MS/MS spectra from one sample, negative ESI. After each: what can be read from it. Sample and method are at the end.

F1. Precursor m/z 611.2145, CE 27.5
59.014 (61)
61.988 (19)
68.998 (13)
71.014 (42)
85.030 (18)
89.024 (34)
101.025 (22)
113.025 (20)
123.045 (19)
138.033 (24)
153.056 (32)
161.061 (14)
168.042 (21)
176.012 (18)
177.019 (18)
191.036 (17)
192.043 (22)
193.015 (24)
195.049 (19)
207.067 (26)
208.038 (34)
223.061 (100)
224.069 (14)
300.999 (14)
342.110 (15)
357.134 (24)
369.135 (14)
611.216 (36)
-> Ion formula C32H35O12-; adduct and structure open.
Peak assignments: 59.014 C2H3O2- | 68.998 C3HO2- | 71.014 C3H3O2- | 85.030 C4H5O2- | 89.024 C3H5O3- | 101.025 C4H5O3- | 113.025 C5H5O3- | 123.045 C7H7O2- | 138.033 C7H6O3-• | 153.056 C8H9O3- | 161.061 C10H9O2- | 168.042 C8H8O4-• | 177.019 C9H5O4- | 191.036 C10H7O4- | 192.043 C10H8O4-• | 193.015 C9H5O5- | 207.067 C11H11O4- | 208.038 C10H8O5-• | 223.061 C11H11O5- | 224.069 C11H12O5-• | 342.110 C19H18O6-• | 357.134 C20H21O6- | 369.135 C21H21O6- | 611.216 C32H35O12- precursor

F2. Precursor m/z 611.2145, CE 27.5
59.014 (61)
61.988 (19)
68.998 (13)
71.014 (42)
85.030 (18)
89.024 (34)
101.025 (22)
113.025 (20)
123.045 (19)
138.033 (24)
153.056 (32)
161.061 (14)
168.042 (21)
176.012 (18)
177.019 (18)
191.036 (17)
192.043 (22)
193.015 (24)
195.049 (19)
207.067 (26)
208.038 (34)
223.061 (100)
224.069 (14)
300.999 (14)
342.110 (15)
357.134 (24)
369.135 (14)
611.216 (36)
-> Ion formula C32H35O12-; adduct and structure open.
Peak assignments: 59.014 C2H3O2- | 68.998 C3HO2- | 71.014 C3H3O2- | 85.030 C4H5O2- | 89.024 C3H5O3- | 101.025 C4H5O3- | 113.025 C5H5O3- | 123.045 C7H7O2- | 138.033 C7H6O3-• | 153.056 C8H9O3- | 161.061 C10H9O2- | 168.042 C8H8O4-• | 177.019 C9H5O4- | 191.036 C10H7O4- | 192.043 C10H8O4-• | 193.015 C9H5O5- | 207.067 C11H11O4- | 208.038 C10H8O5-• | 223.061 C11H11O5- | 224.069 C11H12O5-• | 342.110 C19H18O6-• | 357.134 C20H21O6- | 369.135 C21H21O6- | 611.216 C32H35O12- precursor

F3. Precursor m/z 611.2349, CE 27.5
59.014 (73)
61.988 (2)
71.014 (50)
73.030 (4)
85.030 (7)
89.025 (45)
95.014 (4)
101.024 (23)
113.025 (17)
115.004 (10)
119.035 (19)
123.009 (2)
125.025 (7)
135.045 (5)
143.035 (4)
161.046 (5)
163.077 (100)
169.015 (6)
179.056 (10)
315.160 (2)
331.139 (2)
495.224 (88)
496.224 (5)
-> Ion formula C29H39O14-; adduct and structure open.
Peak assignments: 59.014 C2H3O2- | 71.014 C3H3O2- | 85.030 C4H5O2- | 89.025 C3H5O3- | 101.024 C4H5O3- | 113.025 C5H5O3- | 115.004 C4H3O4- | 119.035 C4H7O4- | 125.025 C6H5O3- | 135.045 C8H7O2- | 143.035 C6H7O4- | 161.046 C6H9O5- | 163.077 C10H11O2- | 169.015 C7H5O5- | 179.056 C6H11O6- | 495.224 C25H35O10-

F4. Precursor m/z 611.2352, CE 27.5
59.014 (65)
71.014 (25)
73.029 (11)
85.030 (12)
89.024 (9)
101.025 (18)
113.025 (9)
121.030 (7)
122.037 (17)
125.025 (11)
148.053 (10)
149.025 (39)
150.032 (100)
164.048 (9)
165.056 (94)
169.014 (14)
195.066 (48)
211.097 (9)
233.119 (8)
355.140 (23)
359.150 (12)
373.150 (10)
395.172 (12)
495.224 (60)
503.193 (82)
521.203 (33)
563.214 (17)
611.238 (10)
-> C29H39O14-; most likely C29H40O14 as [M-H]-. No structure assigned.
Peak assignments: 59.014 C2H3O2- | 71.014 C3H3O2- | 73.029 C3H5O2- | 85.030 C4H5O2- | 89.024 C3H5O3- | 101.025 C4H5O3- | 113.025 C5H5O3- | 121.030 C7H5O2- | 122.037 C7H6O2-• | 125.025 C6H5O3- | 148.053 C9H8O2-• | 149.025 C8H5O3- | 150.032 C8H6O3-• | 165.056 C9H9O3- | 169.014 C7H5O5- | 195.066 C10H11O4- | 211.097 C11H15O4- | 233.119 C14H17O3- | 355.140 C17H23O8- | 359.150 C20H23O6- | 373.150 C17H25O9- | 395.172 C20H27O8- | 495.224 C25H35O10- | 503.193 C26H31O10- | 521.203 C26H33O11- | 563.214 C28H35O12- | 611.238 C29H39O14- precursor

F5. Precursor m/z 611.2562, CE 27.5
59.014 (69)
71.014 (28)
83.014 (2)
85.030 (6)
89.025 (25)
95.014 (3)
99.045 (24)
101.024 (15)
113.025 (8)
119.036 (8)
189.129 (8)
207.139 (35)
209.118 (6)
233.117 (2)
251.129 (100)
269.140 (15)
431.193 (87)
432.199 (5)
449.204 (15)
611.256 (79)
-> Ion formula C26H43O16-; adduct and structure open.
Peak assignments: 59.014 C2H3O2- | 71.014 C3H3O2- | 85.030 C4H5O2- | 89.025 C3H5O3- | 99.045 C5H7O2- | 101.024 C4H5O3- | 113.025 C5H5O3- | 119.036 C4H7O4- | 189.129 C13H17O- | 207.139 C13H19O2- | 209.118 C12H17O3- | 251.129 C14H19O4- | 269.140 C14H21O5- | 431.193 C20H31O10- | 449.204 C20H33O11- | 611.256 C26H43O16- precursor

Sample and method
Study organism: Stachyurus yunnanensis
Acquired on: Q Exactive
Dataset: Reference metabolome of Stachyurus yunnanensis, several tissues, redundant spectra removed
